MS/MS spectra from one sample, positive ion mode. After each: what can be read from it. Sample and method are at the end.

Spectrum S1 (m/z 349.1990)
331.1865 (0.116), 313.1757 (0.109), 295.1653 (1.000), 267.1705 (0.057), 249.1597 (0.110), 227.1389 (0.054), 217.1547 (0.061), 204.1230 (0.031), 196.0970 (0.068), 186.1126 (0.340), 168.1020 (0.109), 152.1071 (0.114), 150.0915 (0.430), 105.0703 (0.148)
C15H29N2O7+; most likely C15H28N2O7 as [M+H]+. No structure assigned. Likely class: Carboxylic acids and derivatives. Estimated probability 0.90. Retention time: 52 s.
Annotated peaks: 105.0703 = C8H9+; 150.0915 = C9H12NO+; 152.1071 = C9H14NO+; 168.1020 = C9H14NO2+; 186.1126 = C9H16NO3+; 217.1547 = C10H21N2O3+; 227.1389 = C11H19N2O3+; 249.1597 = C14H21N2O2+; 267.1705 = C14H23N2O3+ (CH6O4 lost); 295.1653 = C15H23N2O4+ (3 H2O lost); 313.1757 = C15H25N2O5+ (2 H2O lost); 331.1865 = C15H27N2O6+ (H2O lost)

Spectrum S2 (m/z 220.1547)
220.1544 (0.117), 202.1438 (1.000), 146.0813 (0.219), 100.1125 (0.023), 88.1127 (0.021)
Ion formula C10H22NO4+; adduct and structure open. Estimated probability 1.00. Retention time: 54 s.
Annotated peaks: 146.0813 = C6H12NO3+ (C4H10O lost); 202.1438 = C10H20NO3+ (H2O lost); 220.1544 = C10H22NO4+ precursor

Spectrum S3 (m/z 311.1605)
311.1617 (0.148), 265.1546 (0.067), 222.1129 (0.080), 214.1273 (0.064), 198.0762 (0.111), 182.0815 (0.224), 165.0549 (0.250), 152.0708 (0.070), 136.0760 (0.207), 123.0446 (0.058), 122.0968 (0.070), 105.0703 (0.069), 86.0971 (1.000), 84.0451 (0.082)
Ion formula C15H23N2O5+; adduct and structure open. Estimated probability 0.99. Retention time: 65 s.
Annotated peaks: 84.0451 = C4H6NO+; 86.0971 = C5H12N+; 105.0703 = C8H9+; 122.0968 = C8H12N+; 123.0446 = C7H7O2+; 136.0760 = C8H10NO+; 152.0708 = C8H10NO2+; 165.0549 = C9H9O3+; 182.0815 = C9H12NO3+; 198.0762 = C9H12NO4+; 222.1129 = C12H16NO3+ (C3H7NO2 lost); 265.1546 = C14H21N2O3+ (CH2O2 lost); 311.1617 = C15H23N2O5+ precursor

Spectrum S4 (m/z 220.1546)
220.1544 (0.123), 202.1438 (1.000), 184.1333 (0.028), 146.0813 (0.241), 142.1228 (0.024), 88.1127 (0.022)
Ion formula C10H22NO4+; adduct and structure open. Estimated probability 1.00. Retention time: 48 s.
Annotated peaks: 146.0813 = C6H12NO3+ (C4H10O lost); 202.1438 = C10H20NO3+ (H2O lost); 220.1544 = C10H22NO4+ precursor

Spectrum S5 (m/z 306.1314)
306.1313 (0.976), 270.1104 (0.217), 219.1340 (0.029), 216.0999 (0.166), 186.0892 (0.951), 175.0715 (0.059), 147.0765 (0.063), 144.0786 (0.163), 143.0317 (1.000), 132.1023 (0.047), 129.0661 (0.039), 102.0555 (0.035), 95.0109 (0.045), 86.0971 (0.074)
C14H21NNaO5+; most likely C14H21NO5 as [M+Na]+. No structure assigned. Estimated probability 1.00. Retention time: 64 s.
Possible structures for C14H21NO5 [M+Na]+ (probability): 3,4,5,6-tetrahydroxy-2-(2-phenylethylamino)hexanal, O=CC(NCCc1ccccc1)C(O)C(O)C(O)CO: 0.17; none of these: 0.83
Annotated peaks: 86.0971 = C5H12N+; 95.0109 = C3H4NaO2+; 132.1023 = C6H14NO2+; 143.0317 = C4H8NaO4+; 144.0786 = C8H11NNa+; 186.0892 = C10H13NNaO+; 216.0999 = C11H15NNaO2+ (C3H6O3 lost); 306.1313 = C14H21NNaO5+ precursor

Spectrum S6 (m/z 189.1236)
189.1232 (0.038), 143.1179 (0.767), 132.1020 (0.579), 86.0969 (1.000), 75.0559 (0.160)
C8H17N2O3+; most likely C8H16N2O3 as [M+H]+. No structure assigned. Likely class: Carboxylic acids and derivatives. Estimated probability 0.98. Retention time: 49 s.
Possible structures for C8H16N2O3 [M+H]+ (probability): Gly-Ile, CCC(C)C(NC(=O)CN)C(=O)O: 0.16; Gly-Leu, CC(C)CC(NC(=O)CN)C(=O)O: 0.12; none of these: 0.72
Annotated peaks: 75.0559 = C2H7N2O+; 86.0969 = C5H12N+; 132.1020 = C6H14NO2+ (C2H3NO lost); 143.1179 = C7H15N2O+ (CH2O2 lost); 189.1232 = C8H17N2O3+ precursor

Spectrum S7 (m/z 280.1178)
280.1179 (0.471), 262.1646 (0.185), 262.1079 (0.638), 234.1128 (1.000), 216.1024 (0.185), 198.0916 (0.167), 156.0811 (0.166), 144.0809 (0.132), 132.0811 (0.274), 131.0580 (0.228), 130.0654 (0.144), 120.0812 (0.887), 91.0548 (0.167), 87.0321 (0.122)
Ion formula C14H18NO5+; adduct and structure open. Likely class: Carboxylic acids and derivatives. Estimated probability 0.99. Retention time: 59 s.
Annotated peaks: 91.0548 = C7H7+; 120.0812 = C8H10N+; 130.0654 = C9H8N+; 132.0811 = C9H10N+; 144.0809 = C10H10N+; 156.0811 = C11H10N+; 198.0916 = C13H12NO+ (CH6O4 lost); 216.1024 = C13H14NO2+ (CH2O2 + H2O lost); 234.1128 = C13H16NO3+ (CH2O2 lost); 262.1079 = C14H16NO4+ (H2O lost); 280.1179 = C14H18NO5+ precursor

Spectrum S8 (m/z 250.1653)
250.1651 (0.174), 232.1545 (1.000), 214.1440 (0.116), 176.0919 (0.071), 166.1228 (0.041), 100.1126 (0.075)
C11H24NO5+; most likely C11H23NO5 as [M+H]+. No structure assigned. Likely class: Organooxygen compounds. Estimated probability 0.99. Retention time: 58 s.
Possible structures for C11H23NO5 [M+H]+ (probability): 3,4,5,6-tetrahydroxy-2-(pentylamino)hexanal, CCCCCNC(C=O)C(O)C(O)C(O)CO: 0.09; CC(C)CCNCC1OC(O)(CO)C(O)C1O: 0.04; CC(C)CCNC(C=O)C(O)C(O)C(O)CO (in silico): 0.03; none of these: 0.84
Annotated peaks: 100.1126 = C6H14N+; 166.1228 = C10H16NO+ (CH8O4 lost); 176.0919 = C7H14NO4+ (C4H10O lost); 214.1440 = C11H20NO3+ (2 H2O lost); 232.1545 = C11H22NO4+ (H2O lost); 250.1651 = C11H24NO5+ precursor

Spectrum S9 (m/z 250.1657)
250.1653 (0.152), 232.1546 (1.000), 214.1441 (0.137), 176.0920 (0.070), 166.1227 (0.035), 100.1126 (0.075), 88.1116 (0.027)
C11H24NO5+; most likely C11H23NO5 as [M+H]+. No structure assigned. Likely class: Organooxygen compounds. Estimated probability 0.99. Retention time: 63 s.
Possible structures for C11H23NO5 [M+H]+ (probability): 3,4,5,6-tetrahydroxy-2-(pentylamino)hexanal, CCCCCNC(C=O)C(O)C(O)C(O)CO: 0.09; CC(C)CCNCC1OC(O)(CO)C(O)C1O: 0.04; CC(C)CCNC(C=O)C(O)C(O)C(O)CO (in silico): 0.03; none of these: 0.84
Annotated peaks: 100.1126 = C6H14N+; 176.0920 = C7H14NO4+ (C4H10O lost); 214.1441 = C11H20NO3+ (2 H2O lost); 232.1546 = C11H22NO4+ (H2O lost); 250.1653 = C11H24NO5+ precursor

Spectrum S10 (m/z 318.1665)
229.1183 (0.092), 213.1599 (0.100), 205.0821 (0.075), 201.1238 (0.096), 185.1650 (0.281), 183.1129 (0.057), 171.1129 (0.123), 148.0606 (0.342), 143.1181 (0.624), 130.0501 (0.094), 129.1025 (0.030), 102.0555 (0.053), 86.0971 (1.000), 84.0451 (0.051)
C13H24N3O6+; most likely C13H23N3O6 as [M+H]+. No structure assigned. Likely class: Polypeptides. Estimated probability 1.00. Retention time: 59 s.
Possible structures for C13H23N3O6 [M+H]+ (probability): Leu-Gly-Glu, CC(C)CC(N)C(=O)NCC(=O)NC(CCC(=O)O)C(=O)O: 0.10; Ile-Gly-Glu, CCC(C)C(N)C(=O)NCC(=O)NC(CCC(=O)O)C(=O)O: 0.04; none of these: 0.86
Annotated peaks: 84.0451 = C4H6NO+; 86.0971 = C5H12N+; 102.0555 = C4H8NO2+; 130.0501 = C5H8NO3+; 143.1181 = C7H15N2O+; 148.0606 = C5H10NO4+; 171.1129 = C8H15N2O2+; 183.1129 = C9H15N2O2+; 185.1650 = C10H21N2O+; 201.1238 = C9H17N2O3+; 205.0821 = C7H13N2O5+; 213.1599 = C11H21N2O2+; 229.1183 = C10H17N2O4+ (C3H7NO2 lost)

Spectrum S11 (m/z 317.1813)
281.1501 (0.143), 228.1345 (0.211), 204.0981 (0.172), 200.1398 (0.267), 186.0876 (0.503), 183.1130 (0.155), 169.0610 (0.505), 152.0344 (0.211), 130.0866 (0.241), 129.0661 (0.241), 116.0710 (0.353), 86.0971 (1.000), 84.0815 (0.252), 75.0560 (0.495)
C13H25N4O5+; most likely C13H24N4O5 as [M+H]+. No structure assigned. Estimated probability 0.93. Retention time: 62 s.
Possible structures for C13H24N4O5 [M+H]+ (probability): Ile-Asn-Ala, CCC(C)C(N)C(=O)NC(CC(N)=O)C(=O)NC(C)C(=O)O: 0.16; Leu-Asn-Ala, CC(C)CC(N)C(=O)NC(CC(N)=O)C(=O)NC(C)C(=O)O: 0.06; Gly-Gln-Ile, CCC(C)C(NC(=O)C(CCC(N)=O)NC(=O)CN)C(=O)O: 0.03; none of these: 0.75
Annotated peaks: 75.0560 = C2H7N2O+; 84.0815 = C5H10N+; 86.0971 = C5H12N+; 116.0710 = C5H10NO2+; 129.0661 = C5H9N2O2+; 130.0866 = C6H12NO2+; 152.0344 = C7H6NO3+; 169.0610 = C7H9N2O3+; 183.1130 = C9H15N2O2+; 186.0876 = C7H12N3O3+; 200.1398 = C9H18N3O2+; 204.0981 = C7H14N3O4+; 228.1345 = C10H18N3O3+ (C3H7NO2 lost)

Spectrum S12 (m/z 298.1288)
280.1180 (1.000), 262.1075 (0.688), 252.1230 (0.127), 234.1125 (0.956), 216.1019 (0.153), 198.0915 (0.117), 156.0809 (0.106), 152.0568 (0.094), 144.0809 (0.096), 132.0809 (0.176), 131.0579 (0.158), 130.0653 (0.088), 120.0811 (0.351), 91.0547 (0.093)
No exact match. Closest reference: a known compound, O=CC(NC(Cc1ccccc1)C(=O)O)C(O)C(O)C(O)CO ([M+H]+ 328.1391), shifted by -30.0106 (-CH2O). That gives C14H19NO6 ([M+H]+). The formula is firmer than the structure. Retention time: 60 s.
Annotated peaks: 91.0547 = C7H7+; 120.0811 = C8H10N+; 130.0653 = C9H8N+; 132.0809 = C9H10N+; 144.0809 = C10H10N+; 156.0809 = C11H10N+; 198.0915 = C13H12NO+; 216.1019 = C13H14NO2+ (CH6O4 lost); 234.1125 = C13H16NO3+ (CH2O2 + H2O lost); 252.1230 = C13H18NO4+ (CH2O2 lost); 262.1075 = C14H16NO4+ (2 H2O lost); 280.1180 = C14H18NO5+ (H2O lost)

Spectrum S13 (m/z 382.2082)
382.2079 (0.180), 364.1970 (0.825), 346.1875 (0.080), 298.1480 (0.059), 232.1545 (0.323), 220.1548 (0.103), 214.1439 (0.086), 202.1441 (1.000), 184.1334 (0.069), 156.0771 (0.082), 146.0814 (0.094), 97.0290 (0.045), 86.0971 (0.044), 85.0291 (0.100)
C16H32NO9+; most likely C16H31NO9 as [M+H]+. No structure assigned. Likely class: Organooxygen compounds. Estimated probability 0.93. Retention time: 61 s.
Annotated peaks: 85.0291 = C4H5O2+; 86.0971 = C5H12N+; 97.0290 = C5H5O2+; 146.0814 = C6H12NO3+; 184.1334 = C10H18NO2+; 202.1441 = C10H20NO3+; 214.1439 = C11H20NO3+; 220.1548 = C10H22NO4+; 232.1545 = C11H22NO4+; 346.1875 = C16H28NO7+ (2 H2O lost); 364.1970 = C16H30NO8+ (H2O lost); 382.2079 = C16H32NO9+ precursor

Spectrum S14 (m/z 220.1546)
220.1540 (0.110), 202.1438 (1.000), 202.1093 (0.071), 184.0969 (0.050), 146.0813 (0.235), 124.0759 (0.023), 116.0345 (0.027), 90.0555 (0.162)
C10H22NO4+; most likely C10H21NO4 as [M+H]+. No structure assigned. Estimated probability 0.96. Retention time: 65 s.
Annotated peaks: 90.0555 = C3H8NO2+; 146.0813 = C6H12NO3+ (C4H10O lost); 202.1438 = C10H20NO3+ (H2O lost); 220.1540 = C10H22NO4+ precursor

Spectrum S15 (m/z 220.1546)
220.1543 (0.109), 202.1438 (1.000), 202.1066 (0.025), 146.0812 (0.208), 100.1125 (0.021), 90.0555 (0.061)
Ion formula C10H22NO4+; adduct and structure open. Estimated probability 1.00. Retention time: 59 s.
Annotated peaks: 90.0555 = C3H8NO2+; 146.0812 = C6H12NO3+ (C4H10O lost); 202.1438 = C10H20NO3+ (H2O lost); 220.1543 = C10H22NO4+ precursor

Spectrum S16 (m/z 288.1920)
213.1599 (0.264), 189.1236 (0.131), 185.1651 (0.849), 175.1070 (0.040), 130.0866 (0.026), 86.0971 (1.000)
C13H26N3O4+; most likely C13H25N3O4 as [M+H]+. No structure assigned. Likely class: Polypeptides. Estimated probability 1.00. Retention time: 61 s.
Annotated peaks: 86.0971 = C5H12N+; 185.1651 = C10H21N2O+; 189.1236 = C8H17N2O3+ (C5H9NO lost); 213.1599 = C11H21N2O2+ (C2H5NO2 lost)

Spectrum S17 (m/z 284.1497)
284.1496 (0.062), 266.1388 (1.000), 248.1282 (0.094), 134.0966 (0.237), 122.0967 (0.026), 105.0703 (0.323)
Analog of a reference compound (OCC(O)C(O)C(O)C(CO)NCCc1ccccc1); mass difference -2.0157, -H2. Formula C14H21NO5, [M+H]+. Likely change: two fewer hydrogens (one more ring or double bond). Retention time: 56 s.
Annotated peaks: 105.0703 = C8H9+; 122.0967 = C8H12N+; 134.0966 = C9H12N+; 248.1282 = C14H18NO3+ (2 H2O lost); 266.1388 = C14H20NO4+ (H2O lost); 284.1496 = C14H22NO5+ precursor

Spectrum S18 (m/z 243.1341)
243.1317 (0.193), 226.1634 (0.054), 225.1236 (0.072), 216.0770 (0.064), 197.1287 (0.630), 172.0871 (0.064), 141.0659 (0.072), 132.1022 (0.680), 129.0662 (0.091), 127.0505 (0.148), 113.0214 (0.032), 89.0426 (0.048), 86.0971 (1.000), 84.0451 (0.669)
Ion formula C11H19N2O4+; adduct and structure open. Estimated probability 1.00. Retention time: 59 s.
Annotated peaks: 84.0451 = C4H6NO+; 86.0971 = C5H12N+; 127.0505 = C5H7N2O2+; 129.0662 = C5H9N2O2+; 132.1022 = C6H14NO2+; 141.0659 = C6H9N2O2+; 197.1287 = C10H17N2O2+ (CH2O2 lost); 225.1236 = C11H17N2O3+ (H2O lost); 243.1317 = C11H19N2O4+ precursor

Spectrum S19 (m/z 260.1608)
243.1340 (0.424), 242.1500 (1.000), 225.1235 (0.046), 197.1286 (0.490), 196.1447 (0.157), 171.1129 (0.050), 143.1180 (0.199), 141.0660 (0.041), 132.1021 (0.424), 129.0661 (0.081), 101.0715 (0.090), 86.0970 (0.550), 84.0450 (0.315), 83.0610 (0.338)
C11H22N3O4+; most likely C11H21N3O4 as [M+H]+. No structure assigned. Estimated probability 0.99. Retention time: 57 s.
Possible structures for C11H21N3O4 [M+H]+ (probability): Gln-Ile, CCC(C)C(NC(=O)C(N)CCC(N)=O)C(=O)O: 0.10; Gln-Leu, CC(C)CC(NC(=O)C(N)CCC(N)=O)C(=O)O: 0.06; none of these: 0.84
Annotated peaks: 83.0610 = C4H7N2+; 84.0450 = C4H6NO+; 86.0970 = C5H12N+; 101.0715 = C4H9N2O+; 129.0661 = C5H9N2O2+; 132.1021 = C6H14NO2+; 141.0660 = C6H9N2O2+; 143.1180 = C7H15N2O+; 171.1129 = C8H15N2O2+ (C3H7NO2 lost); 196.1447 = C10H18N3O+ (CH2O2 + H2O lost); 197.1286 = C10H17N2O2+ (CH5NO2 lost); 225.1235 = C11H17N2O3+ (H2O + NH3 lost); 242.1500 = C11H20N3O3+ (H2O lost); 243.1340 = C11H19N2O4+ (NH3 lost)

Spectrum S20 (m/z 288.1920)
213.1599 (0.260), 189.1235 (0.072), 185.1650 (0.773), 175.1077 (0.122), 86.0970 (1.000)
C13H26N3O4+; most likely C13H25N3O4 as [M+H]+. No structure assigned. Likely class: Polypeptides. Estimated probability 1.00. Retention time: 54 s.
Annotated peaks: 86.0970 = C5H12N+; 175.1077 = C7H15N2O3+; 185.1650 = C10H21N2O+; 189.1235 = C8H17N2O3+ (C5H9NO lost); 213.1599 = C11H21N2O2+ (C2H5NO2 lost)

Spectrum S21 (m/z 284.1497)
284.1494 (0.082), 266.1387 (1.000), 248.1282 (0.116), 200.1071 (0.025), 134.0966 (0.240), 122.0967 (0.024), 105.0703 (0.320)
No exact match. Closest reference: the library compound, OCC(O)C(O)C(O)C(CO)NCCc1ccccc1 ([M+H]+ 286.1649), shifted by -2.0157 (-H2). Likely C14H21NO5, observed as [M+H]+. Most simply two fewer hydrogens (one more ring or double bond), position undetermined. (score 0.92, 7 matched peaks). Retention time: 63 s.
Annotated peaks: 105.0703 = C8H9+; 122.0967 = C8H12N+; 134.0966 = C9H12N+; 248.1282 = C14H18NO3+ (2 H2O lost); 266.1387 = C14H20NO4+ (H2O lost); 284.1494 = C14H22NO5+ precursor

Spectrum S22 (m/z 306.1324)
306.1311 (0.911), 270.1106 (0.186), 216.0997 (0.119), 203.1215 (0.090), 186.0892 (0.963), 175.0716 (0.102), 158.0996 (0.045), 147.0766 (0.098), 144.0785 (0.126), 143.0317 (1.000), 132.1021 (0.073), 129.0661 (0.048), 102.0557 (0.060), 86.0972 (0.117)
C14H21NNaO5+; most likely C14H21NO5 as [M+Na]+. No structure assigned. Estimated probability 0.98. Retention time: 58 s.
Possible structures for C14H21NO5 [M+Na]+ (probability): 3,4,5,6-tetrahydroxy-2-(2-phenylethylamino)hexanal, O=CC(NCCc1ccccc1)C(O)C(O)C(O)CO: 0.16; none of these: 0.84
Annotated peaks: 86.0972 = C5H12N+; 102.0557 = C4H8NO2+; 132.1021 = C6H14NO2+; 143.0317 = C4H8NaO4+; 144.0785 = C8H11NNa+; 186.0892 = C10H13NNaO+; 216.0997 = C11H15NNaO2+ (C3H6O3 lost); 306.1311 = C14H21NNaO5+ precursor

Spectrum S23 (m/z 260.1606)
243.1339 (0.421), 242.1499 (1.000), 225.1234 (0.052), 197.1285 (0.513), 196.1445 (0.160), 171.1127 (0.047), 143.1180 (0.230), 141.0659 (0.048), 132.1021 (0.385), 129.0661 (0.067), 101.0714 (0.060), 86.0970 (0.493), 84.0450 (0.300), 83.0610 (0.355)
C11H22N3O4+; most likely C11H21N3O4 as [M+H]+. No structure assigned. Likely class: Carboxylic acids and derivatives. Estimated probability 0.99. Retention time: 51 s.
Possible structures for C11H21N3O4 [M+H]+ (probability): Gln-Ile, CCC(C)C(NC(=O)C(N)CCC(N)=O)C(=O)O: 0.10; Gln-Leu, CC(C)CC(NC(=O)C(N)CCC(N)=O)C(=O)O: 0.06; none of these: 0.84
Annotated peaks: 83.0610 = C4H7N2+; 84.0450 = C4H6NO+; 86.0970 = C5H12N+; 101.0714 = C4H9N2O+; 129.0661 = C5H9N2O2+; 132.1021 = C6H14NO2+; 141.0659 = C6H9N2O2+; 143.1180 = C7H15N2O+; 171.1127 = C8H15N2O2+ (C3H7NO2 lost); 196.1445 = C10H18N3O+ (CH2O2 + H2O lost); 197.1285 = C10H17N2O2+ (CH5NO2 lost); 225.1234 = C11H17N2O3+ (H2O + NH3 lost); 242.1499 = C11H20N3O3+ (H2O lost); 243.1339 = C11H19N2O4+ (NH3 lost)

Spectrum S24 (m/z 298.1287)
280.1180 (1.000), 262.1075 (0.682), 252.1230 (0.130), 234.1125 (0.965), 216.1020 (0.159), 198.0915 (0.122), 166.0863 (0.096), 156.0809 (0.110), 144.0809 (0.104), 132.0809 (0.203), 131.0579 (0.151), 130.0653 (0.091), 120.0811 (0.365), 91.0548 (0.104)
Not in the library, but it fragments like a known compound (O=CC(NC(Cc1ccccc1)C(=O)O)C(O)C(O)C(O)CO) offset by -30.0106 = -CH2O. Likely C14H19NO6, observed as [M+H]+. The scaffold is a hypothesis. Retention time: 55 s.
Annotated peaks: 91.0548 = C7H7+; 120.0811 = C8H10N+; 130.0653 = C9H8N+; 132.0809 = C9H10N+; 144.0809 = C10H10N+; 156.0809 = C11H10N+; 166.0863 = C9H12NO2+; 198.0915 = C13H12NO+; 216.1020 = C13H14NO2+ (CH6O4 lost); 234.1125 = C13H16NO3+ (CH2O2 + H2O lost); 252.1230 = C13H18NO4+ (CH2O2 lost); 262.1075 = C14H16NO4+ (2 H2O lost); 280.1180 = C14H18NO5+ (H2O lost)

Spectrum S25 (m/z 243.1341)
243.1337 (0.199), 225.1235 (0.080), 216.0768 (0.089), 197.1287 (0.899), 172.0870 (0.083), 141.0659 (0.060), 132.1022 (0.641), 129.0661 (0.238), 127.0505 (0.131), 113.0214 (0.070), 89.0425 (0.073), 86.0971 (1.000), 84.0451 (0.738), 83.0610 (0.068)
Ion formula C11H19N2O4+; adduct and structure open. Likely class: Carboxylic acids and derivatives. Estimated probability 1.00. Retention time: 54 s.
Annotated peaks: 83.0610 = C4H7N2+; 84.0451 = C4H6NO+; 86.0971 = C5H12N+; 127.0505 = C5H7N2O2+; 129.0661 = C5H9N2O2+; 132.1022 = C6H14NO2+; 141.0659 = C6H9N2O2+; 197.1287 = C10H17N2O2+ (CH2O2 lost); 225.1235 = C11H17N2O3+ (H2O lost); 243.1337 = C11H19N2O4+ precursor

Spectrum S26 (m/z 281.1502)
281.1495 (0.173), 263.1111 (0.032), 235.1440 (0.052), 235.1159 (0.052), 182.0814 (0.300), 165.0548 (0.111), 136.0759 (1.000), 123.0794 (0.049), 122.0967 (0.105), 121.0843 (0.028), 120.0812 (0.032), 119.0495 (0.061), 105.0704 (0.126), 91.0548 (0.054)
Ion formula C14H21N2O4+; adduct and structure open. Likely class: Carboxylic acids and derivatives. Estimated probability 0.98. Retention time: 60 s.
Annotated peaks: 91.0548 = C7H7+; 105.0704 = C8H9+; 119.0495 = C8H7O+; 122.0967 = C8H12N+; 136.0759 = C8H10NO+; 165.0548 = C9H9O3+; 182.0814 = C9H12NO3+ (C5H9NO lost); 235.1440 = C13H19N2O2+ (CH2O2 lost); 281.1495 = C14H21N2O4+ precursor

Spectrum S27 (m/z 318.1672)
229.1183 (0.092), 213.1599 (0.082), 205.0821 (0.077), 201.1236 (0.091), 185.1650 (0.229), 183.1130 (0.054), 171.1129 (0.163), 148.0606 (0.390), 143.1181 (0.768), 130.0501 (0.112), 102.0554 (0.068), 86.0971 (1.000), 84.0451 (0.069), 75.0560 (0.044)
C13H24N3O6+; most likely C13H23N3O6 as [M+H]+. No structure assigned. Likely class: Polypeptides. Estimated probability 1.00. Retention time: 53 s.
Possible structures for C13H23N3O6 [M+H]+ (probability): Leu-Gly-Glu, CC(C)CC(N)C(=O)NCC(=O)NC(CCC(=O)O)C(=O)O: 0.10; Ile-Gly-Glu, CCC(C)C(N)C(=O)NCC(=O)NC(CCC(=O)O)C(=O)O: 0.04; none of these: 0.86
Annotated peaks: 75.0560 = C2H7N2O+; 84.0451 = C4H6NO+; 86.0971 = C5H12N+; 102.0554 = C4H8NO2+; 130.0501 = C5H8NO3+; 143.1181 = C7H15N2O+; 148.0606 = C5H10NO4+; 171.1129 = C8H15N2O2+; 183.1130 = C9H15N2O2+; 185.1650 = C10H21N2O+; 201.1236 = C9H17N2O3+; 205.0821 = C7H13N2O5+; 213.1599 = C11H21N2O2+; 229.1183 = C10H17N2O4+ (C3H7NO2 lost)

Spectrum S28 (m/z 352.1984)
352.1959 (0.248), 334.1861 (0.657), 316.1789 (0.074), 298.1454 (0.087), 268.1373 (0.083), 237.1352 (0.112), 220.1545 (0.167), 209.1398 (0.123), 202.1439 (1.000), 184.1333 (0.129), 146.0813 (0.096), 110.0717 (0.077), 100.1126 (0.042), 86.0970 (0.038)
C15H30NO8+; most likely C15H29NO8 as [M+H]+. No structure assigned. Estimated probability 0.95. Retention time: 50 s.
Annotated peaks: 100.1126 = C6H14N+; 146.0813 = C6H12NO3+; 184.1333 = C10H18NO2+; 202.1439 = C10H20NO3+; 209.1398 = C9H21O5+; 220.1545 = C10H22NO4+; 237.1352 = C13H19NO3+•; 334.1861 = C15H28NO7+ (H2O lost); 352.1959 = C15H30NO8+ precursor

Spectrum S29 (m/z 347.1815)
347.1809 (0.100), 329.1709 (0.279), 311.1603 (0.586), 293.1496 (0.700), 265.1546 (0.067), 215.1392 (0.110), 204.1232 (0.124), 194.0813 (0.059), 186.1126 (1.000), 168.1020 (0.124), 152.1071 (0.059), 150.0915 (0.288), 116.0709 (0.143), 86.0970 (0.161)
C15H27N2O7+; most likely C15H26N2O7 as [M+H]+. No structure assigned. Likely class: Carboxylic acids and derivatives. Estimated probability 0.75. Retention time: 60 s.
Annotated peaks: 86.0970 = C5H12N+; 116.0709 = C5H10NO2+; 150.0915 = C9H12NO+; 152.1071 = C9H14NO+; 168.1020 = C9H14NO2+; 186.1126 = C9H16NO3+; 204.1232 = C9H18NO4+; 215.1392 = C10H19N2O3+; 265.1546 = C14H21N2O3+ (CH6O4 lost); 293.1496 = C15H21N2O4+ (3 H2O lost); 311.1603 = C15H23N2O5+ (2 H2O lost); 329.1709 = C15H25N2O6+ (H2O lost); 347.1809 = C15H27N2O7+ precursor

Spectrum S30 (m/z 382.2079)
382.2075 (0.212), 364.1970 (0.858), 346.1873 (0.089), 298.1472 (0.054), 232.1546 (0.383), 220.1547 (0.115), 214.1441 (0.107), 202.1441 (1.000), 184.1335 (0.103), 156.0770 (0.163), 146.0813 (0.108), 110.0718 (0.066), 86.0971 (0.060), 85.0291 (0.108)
C16H32NO9+; most likely C16H31NO9 as [M+H]+. No structure assigned. Likely class: Organooxygen compounds. Estimated probability 0.93. Retention time: 55 s.
Annotated peaks: 85.0291 = C4H5O2+; 86.0971 = C5H12N+; 146.0813 = C6H12NO3+; 184.1335 = C10H18NO2+; 202.1441 = C10H20NO3+; 214.1441 = C11H20NO3+; 220.1547 = C10H22NO4+; 232.1546 = C11H22NO4+; 346.1873 = C16H28NO7+ (2 H2O lost); 364.1970 = C16H30NO8+ (H2O lost); 382.2075 = C16H32NO9+ precursor

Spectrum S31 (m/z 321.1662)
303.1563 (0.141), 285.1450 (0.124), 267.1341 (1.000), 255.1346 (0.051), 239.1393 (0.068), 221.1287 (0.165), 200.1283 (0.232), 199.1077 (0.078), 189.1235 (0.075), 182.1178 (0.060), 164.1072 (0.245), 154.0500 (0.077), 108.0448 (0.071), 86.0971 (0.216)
C13H25N2O7+; most likely C13H24N2O7 as [M+H]+. No structure assigned. Estimated probability 0.97. Retention time: 53 s.
Annotated peaks: 86.0971 = C5H12N+; 108.0448 = C6H6NO+; 154.0500 = C7H8NO3+; 164.1072 = C10H14NO+; 182.1178 = C10H16NO2+; 189.1235 = C8H17N2O3+; 199.1077 = C9H15N2O3+; 200.1283 = C10H18NO3+; 221.1287 = C12H17N2O2+; 239.1393 = C12H19N2O3+ (CH6O4 lost); 255.1346 = C12H19N2O4+ (CH6O3 lost); 267.1341 = C13H19N2O4+ (3 H2O lost); 285.1450 = C13H21N2O5+ (2 H2O lost); 303.1563 = C13H23N2O6+ (H2O lost)

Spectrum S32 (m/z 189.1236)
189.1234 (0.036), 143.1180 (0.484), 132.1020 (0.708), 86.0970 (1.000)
C8H17N2O3+; most likely C8H16N2O3 as [M+H]+. No structure assigned. Estimated probability 0.98. Retention time: 55 s.
Possible structures for C8H16N2O3 [M+H]+ (probability): Gly-Ile, CCC(C)C(NC(=O)CN)C(=O)O: 0.16; Gly-Leu, CC(C)CC(NC(=O)CN)C(=O)O: 0.12; none of these: 0.72
Annotated peaks: 86.0970 = C5H12N+; 132.1020 = C6H14NO2+ (C2H3NO lost); 143.1180 = C7H15N2O+ (CH2O2 lost); 189.1234 = C8H17N2O3+ precursor

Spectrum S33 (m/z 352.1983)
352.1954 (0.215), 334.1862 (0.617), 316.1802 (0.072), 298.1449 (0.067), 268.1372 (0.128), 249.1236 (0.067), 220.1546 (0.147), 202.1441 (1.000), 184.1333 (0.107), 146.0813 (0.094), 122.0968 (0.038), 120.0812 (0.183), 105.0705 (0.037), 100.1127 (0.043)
C15H30NO8+; most likely C15H29NO8 as [M+H]+. No structure assigned. Estimated probability 0.95. Retention time: 57 s.
Annotated peaks: 100.1127 = C6H14N+; 120.0812 = C8H10N+; 146.0813 = C6H12NO3+; 184.1333 = C10H18NO2+; 202.1441 = C10H20NO3+; 220.1546 = C10H22NO4+; 334.1862 = C15H28NO7+ (H2O lost); 352.1954 = C15H30NO8+ precursor

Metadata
Sample origin: Mus musculus
MS platform: Q Exactive
Preparation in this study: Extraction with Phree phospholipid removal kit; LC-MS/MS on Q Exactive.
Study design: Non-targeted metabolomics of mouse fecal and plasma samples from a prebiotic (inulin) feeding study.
Treatment: inulin prebiotic
Extract: Phree phospholipid removal kit
Material: feces
Data set: Plasma and Fecal Samples
